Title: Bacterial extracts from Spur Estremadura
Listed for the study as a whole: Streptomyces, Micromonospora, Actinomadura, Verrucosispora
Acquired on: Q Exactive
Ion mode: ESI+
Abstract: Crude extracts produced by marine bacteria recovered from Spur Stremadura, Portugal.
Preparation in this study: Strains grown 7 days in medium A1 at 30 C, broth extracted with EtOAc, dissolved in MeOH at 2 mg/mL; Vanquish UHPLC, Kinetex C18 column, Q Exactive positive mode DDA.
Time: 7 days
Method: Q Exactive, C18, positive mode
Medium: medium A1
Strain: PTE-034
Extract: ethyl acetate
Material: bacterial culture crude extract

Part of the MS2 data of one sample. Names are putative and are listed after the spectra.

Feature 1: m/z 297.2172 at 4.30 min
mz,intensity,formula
84.0813,3,
85.0653,11,C5H9O+
94.0656,17,C6H8N+
95.0496,7,C6H7O+
111.0920,15,C6H11N2+
112.0760,58,C6H10NO+
129.1024,10,C6H13N2O+
178.1226,26,C11H16NO+
195.1492,42,C11H19N2O+
196.1332,31,C11H18NO2+
213.1597,100,C11H21N2O2+ (loss of C5H8O)
265.1181,26,
279.2065,39,C16H27N2O2+ (loss of H2O)
297.2173,27,C16H29N2O3+ precursor
Feature 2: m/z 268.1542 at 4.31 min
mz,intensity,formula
86.0969,13,C5H12N+
154.0861,2,
154.1590,4,
167.0576,2,
182.0811,98,C9H12NO3+ (loss of C5H10O)
182.1536,4,
199.1803,4,
220.0967,10,C12H14NO3+ (loss of C2H8O)
227.1421,2,
227.1752,23,
235.1201,10,C13H17NO3+•
238.1437,18,C13H20NO3+ (loss of CH2O)
250.1436,61,C14H20NO3+ (loss of H2O)
268.1542,100,C14H22NO4+ precursor
Feature 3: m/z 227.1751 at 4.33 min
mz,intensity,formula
86.0606,2,
86.0970,100,C5H12N+
90.9771,9,
98.0969,3,
114.0915,12,C6H12NO+
115.0869,2,
154.1590,29,C10H20N+ (loss of C2H3NO2)
182.1539,24,C11H20NO+ (loss of CH3NO)
185.0709,16,
199.1804,25,C11H23N2O+ (loss of CO)
209.1163,4,
213.0658,18,
227.1752,67,C12H23N2O2+ precursor
Feature 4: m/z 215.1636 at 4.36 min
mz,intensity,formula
81.0704,15,C6H9+
93.0703,60,C7H9+
95.0496,35,C6H7O+
95.0860,19,C7H11+
105.0702,18,C8H9+
109.1015,21,C8H13+
111.0808,25,C7H11O+
119.0857,14,C9H11+ (loss of C3H12O3)
121.1013,28,C9H13+ (loss of C3H10O3)
135.1169,26,C10H15+ (loss of C2H8O3)
139.0864,12,
161.1325,100,C12H17+ (loss of 3 H2O)
179.1431,60,C12H19O+ (loss of 2 H2O)
197.1538,14,C12H21O2+ (loss of H2O)
Feature 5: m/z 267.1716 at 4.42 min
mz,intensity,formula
120.0810,100,C8H10N+
125.0712,30,C6H9N2O+
162.0913,79,C10H12NO+
180.1019,58,C10H14NO2+ (loss of C4H9NO)
190.0862,30,C11H12NO2+ (loss of C3H11NO)
204.0583,5,
208.0166,4,
214.0416,6,
222.1124,37,C12H16NO3+ (loss of C2H7N)
225.1599,5,C12H21N2O2+ (loss of C2H2O)
226.1633,21,
232.0524,40,
249.0794,5,
250.0628,43,
Feature 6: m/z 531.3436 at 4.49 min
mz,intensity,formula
100.0761,20,C5H10NO+
105.0703,12,C8H9+
107.0858,7,C8H11+
119.0858,10,C9H11+
131.0854,10,C10H11+
143.0854,6,C11H11+
145.1014,11,C11H13+
147.0917,17,C9H11N2+
253.0971,16,C15H13N2O2+
381.2544,17,C24H33N2O2+
399.2636,13,C24H35N2O3+
450.2654,11,C28H36NO4+ (loss of C2H11NO2)
468.2757,22,C28H38NO5+ (loss of C2H9NO)
486.2852,100,C28H40NO6+ (loss of C2H7N)
Feature 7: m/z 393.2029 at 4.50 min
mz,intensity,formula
81.0341,4,C5H5O+
99.0445,3,
243.1491,4,
259.1440,100,C15H19N2O2+
350.2411,2,
375.1915,32,C20H27N2O5+ (loss of H2O)
393.2011,92,C20H29N2O6+ precursor
Feature 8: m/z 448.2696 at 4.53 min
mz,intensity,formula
85.0653,12,C5H9O+
95.0496,20,C6H7O+
107.0858,18,C8H11+
168.0654,8,C8H10NO3+
182.0811,100,C9H12NO3+
183.0889,9,
252.1228,9,C13H18NO4+
306.1697,13,C17H24NO4+
328.1905,10,C20H26NO3+
334.1645,15,C18H24NO5+
346.2011,18,C20H28NO4+
412.2480,11,C25H34NO4+ (loss of 2 H2O)
430.2587,20,C25H36NO5+ (loss of H2O)
448.2687,48,C25H38NO6+ precursor
Feature 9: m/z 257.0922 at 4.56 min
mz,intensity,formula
75.1004,3,
112.0760,7,
123.0806,4,
140.0706,6,
169.0760,8,C11H9N2+ (loss of C3H4O3)
197.0709,30,C12H9N2O+ (loss of C2H4O2)
215.0814,62,C12H11N2O2+ (loss of C2H2O)
243.0763,100,C13H11N2O3+ (loss of CH2)
257.0918,39,C14H13N2O3+ precursor
Feature 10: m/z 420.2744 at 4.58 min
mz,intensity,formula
149.0233,22,C8H5O3+
153.0784,24,C8H11NO2+•
182.0811,22,C9H12NO3+
192.1018,23,C11H14NO2+
236.1280,37,C13H18NO3+
260.1644,31,C16H22NO2+
266.1385,20,C14H20NO4+
288.1592,57,C17H22NO3+
300.1956,30,C19H26NO2+
306.1697,81,C17H24NO4+
318.2061,35,C19H28NO3+
384.2533,38,C24H34NO3+ (loss of 2 H2O)
402.2637,100,C24H36NO4+ (loss of H2O)
420.2749,39,C24H38NO5+ precursor
Feature 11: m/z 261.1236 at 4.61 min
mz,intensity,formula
86.0969,17,C5H12N+
120.0810,39,C8H10N+
130.0652,15,C9H8N+
132.0808,12,C9H10N+
159.0917,100,C10H11N2+
160.0756,36,C10H10NO+
170.0599,18,C11H8NO+ (loss of C3H9NO2)
187.0865,27,C11H11N2O+ (loss of C3H6O2)
188.1433,17,
201.1022,100,C12H13N2O+ (loss of C2H4O2)
202.0862,84,C12H12NO2+ (loss of C2H5NO)
219.1127,14,C12H15N2O2+ (loss of C2H2O)
229.0971,19,C13H13N2O2+ (loss of CH4O)
233.1648,11,
Feature 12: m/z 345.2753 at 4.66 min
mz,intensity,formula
96.0813,33,C6H10N+
114.0917,73,C6H12NO+
170.0212,34,
179.1178,17,C10H15N2O+
197.1654,15,C11H21N2O+
198.1489,23,C11H20NO2+
215.1754,52,C11H23N2O2+
225.1962,15,C13H25N2O+
226.1800,23,C13H24NO2+
226.8931,11,
243.2071,25,C13H27N2O2+
309.2535,100,C18H33N2O2+ (loss of 2 H2O)
327.2643,78,C18H35N2O3+ (loss of H2O)
345.2741,11,C18H37N2O4+ precursor
Feature 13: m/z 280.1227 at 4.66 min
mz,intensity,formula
90.9773,3,
170.1538,4,
171.1575,9,
196.0652,100,C7H10N5S+ (loss of C5H8O)
208.0654,3,
220.0967,3,
235.1557,4,
245.0853,6,C12H13N4S+ (loss of H2O + NH3)
262.1122,14,C12H16N5S+ (loss of H2O)
280.1224,24,C12H18N5OS+ precursor
Feature 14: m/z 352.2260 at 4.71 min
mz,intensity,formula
105.0702,19,C8H9+
112.0760,27,C6H10NO+
121.0650,29,C8H9O+
123.0807,28,C8H11O+
145.0648,38,C10H9O+
169.1012,40,C13H13+
183.1169,18,C14H15+
197.1325,85,C15H17+
221.1325,54,C17H17+
260.1556,24,C20H20+•
275.1793,100,C21H23+ (loss of C2H7NO2)
293.1895,20,C21H25O+ (loss of C2H5NO)
299.2005,87,C20H27O2+ (loss of C3H3N)
352.2265,30,C23H30NO2+ precursor
Feature 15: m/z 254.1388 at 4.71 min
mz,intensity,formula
175.0990,3,
188.0704,5,C11H10NO2+ (loss of C2H10O2)
202.0861,5,C12H12NO2+ (loss of CH8O2)
203.0940,12,C12H13NO2+•
206.0810,21,C11H12NO3+ (loss of C2H8O)
220.0967,11,C12H14NO3+ (loss of CH6O)
221.1045,28,C12H15NO3+•
236.1279,100,C13H18NO3+ (loss of H2O)
254.1384,22,C13H20NO4+ precursor
Feature 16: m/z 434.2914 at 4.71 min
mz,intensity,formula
135.1168,4,C10H15+
166.0863,9,C9H12NO2+
167.0943,9,C9H13NO2+•
180.1020,5,C10H14NO2+
192.1017,6,C11H14NO2+
220.1329,4,C13H18NO2+
274.1800,9,C17H24NO2+
302.1757,6,C18H24NO3+
302.2123,8,C19H28NO2+
304.2265,4,C19H30NO2+
314.2113,5,C20H28NO2+
398.2697,20,C25H36NO3+ (loss of 2 H2O)
416.2805,44,C25H38NO4+ (loss of H2O)
434.2906,100,C25H40NO5+ precursor
Feature 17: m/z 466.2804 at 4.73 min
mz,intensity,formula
109.1015,10,C8H13+
123.0812,9,C8H11O+
168.0655,9,C8H10NO3+
182.0812,84,C9H12NO3+
183.0889,8,
262.1436,17,C15H20NO3+
278.1386,11,C15H20NO4+
290.1747,23,C17H24NO3+
306.1698,10,C17H24NO4+
318.2060,10,C19H28NO3+
386.2324,37,C23H32NO4+ (loss of C2H8O3)
412.2482,12,C25H34NO4+ (loss of 3 H2O)
430.2589,33,C25H36NO5+ (loss of 2 H2O)
448.2700,100,C25H38NO6+ (loss of H2O)
Feature 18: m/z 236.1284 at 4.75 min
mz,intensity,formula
95.0862,5,C7H11+
120.0810,18,C8H10N+
124.0430,8,
156.1018,7,C8H14NO2+ (loss of C5H4O)
162.0910,5,C10H12NO+ (loss of C3H6O2)
176.1058,5,
177.1274,5,C12H17O+ (loss of CHNO2)
188.0709,5,C11H10NO2+ (loss of C2H8O)
195.1360,6,
203.0941,9,C12H13NO2+•
206.0812,17,C11H12NO3+ (loss of C2H6)
220.0973,8,C12H14NO3+ (loss of CH4)
221.1046,22,C12H15NO3+•
236.1278,100,C13H18NO3+ precursor
Feature 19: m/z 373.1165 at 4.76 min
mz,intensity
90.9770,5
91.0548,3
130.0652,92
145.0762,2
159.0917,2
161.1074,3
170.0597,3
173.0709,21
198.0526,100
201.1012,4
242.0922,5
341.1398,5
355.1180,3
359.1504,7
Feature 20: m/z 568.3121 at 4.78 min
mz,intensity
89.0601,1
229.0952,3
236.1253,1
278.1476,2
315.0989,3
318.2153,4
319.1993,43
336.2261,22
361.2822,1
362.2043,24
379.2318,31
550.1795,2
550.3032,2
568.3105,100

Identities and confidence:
1 (297.2172): Ion formula C16H29N2O3+; adduct and structure open.
2 (268.1542): Best ion formula, uncertain: C14H22NO4+. Another ion of the same compound would help confirm this.
3 (227.1751): Likely formula C12H22N2O2 ([M+H]+, ion C12H23N2O2+).
Structure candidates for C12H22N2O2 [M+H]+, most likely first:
Cyclo(L-leucyl-leucyl), CC(C)CC1NC(=O)C(CC(C)C)NC1=O 0.51
Cyclo-(Leu-Ile), CCC(C)C1N=C(O)C(CC(C)C)N=C1O 0.04
other 0.45
4 (215.1636): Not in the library, but it fragments like 3-hydroxylauric acid (CCCCCCCCCC(O)CC(=O)O) offset by -2.0157 = -H2. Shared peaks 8, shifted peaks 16. Ion C12H23O3+, neutral C12H22O3. Treat the relationship as a lead only.
5 (267.1716): Ion formula C14H23N2O3+; adduct and structure open.
6 (531.3436): Ion formula C30H47N2O6+; adduct and structure open.
7 (393.2029): Likely formula C20H28N2O6 ([M+H]+, ion C20H29N2O6+).
Structure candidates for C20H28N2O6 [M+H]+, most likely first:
Hunanamycin A, Cc1cc2c3c(c1C)C(C)(C)CCn3c(=O)c(=O)n2CC(O)C(O)C(O)CO 0.49
Cc1cc2nc(OCC(O)C(O)C(O)CO)c(=O)n3c2c(c1C)C(C)(C)CC3 0.17
other 0.34
8 (448.2696): Likely formula C25H37NO6 ([M+H]+, ion C25H38NO6+).
9 (257.0922): Likely formula C14H12N2O3 ([M+H]+, ion C14H13N2O3+).
Structure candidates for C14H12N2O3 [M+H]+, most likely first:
Harmic Acid Methyl Ester, COC(=O)c1nccc2c1[nH]c1cc(OC)ccc12 0.09
methyl 9-methyl-4-oxo-1H-pyrido[2,3-b]indole-2-carboxylate, COC(=O)c1cc(=O)c2c3ccccc3n(C)c2[nH]1 0.06
COC(=O)c1cc2c([nH]c3ccc(O)cc32)c(C)n1 (in silico) 0.04
methyl 6-methoxy-9H-pyrido[3,4-b]indole-1-carboxylate, COC(=O)c1nccc2c1[nH]c1ccc(OC)cc12 0.04
COC(=O)c1ncc(OC)c2c1[nH]c1ccccc12 0.03
other 0.74
10 (420.2744): Likely formula C24H37NO5 ([M+H]+, ion C24H38NO5+).
11 (261.1236): Ion formula C14H17N2O3+; adduct and structure open.
12 (345.2753): Likely formula C18H36N2O4 ([M+H]+, ion C18H37N2O4+).
13 (280.1227): Likely formula C12H17N5OS ([M+H]+, ion C12H18N5OS+).
Structure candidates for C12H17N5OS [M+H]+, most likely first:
CSc1nc(NCC=C(C)CO)c2c(ncn2C)n1 0.19
CSc1nc(NCC=C(C)CO)c2ncn(C)c2n1 (in silico) 0.06
CSc1nc(N(C)CC=C(C)CO)c2[nH]cnc2n1 (in silico) 0.04
other 0.71
14 (352.2260): Ion formula C23H30NO2+; adduct and structure open.
15 (254.1388): Likely formula C13H19NO4 ([M+H]+, ion C13H20NO4+).
16 (434.2914): Ion formula C25H40NO5+; adduct and structure open.
17 (466.2804): Ion formula C25H40NO7+; adduct and structure open.
18 (236.1284): Ion formula C13H18NO3+; adduct and structure open.
19 (373.1165): Unknown.
20 (568.3121): No confident match or formula.
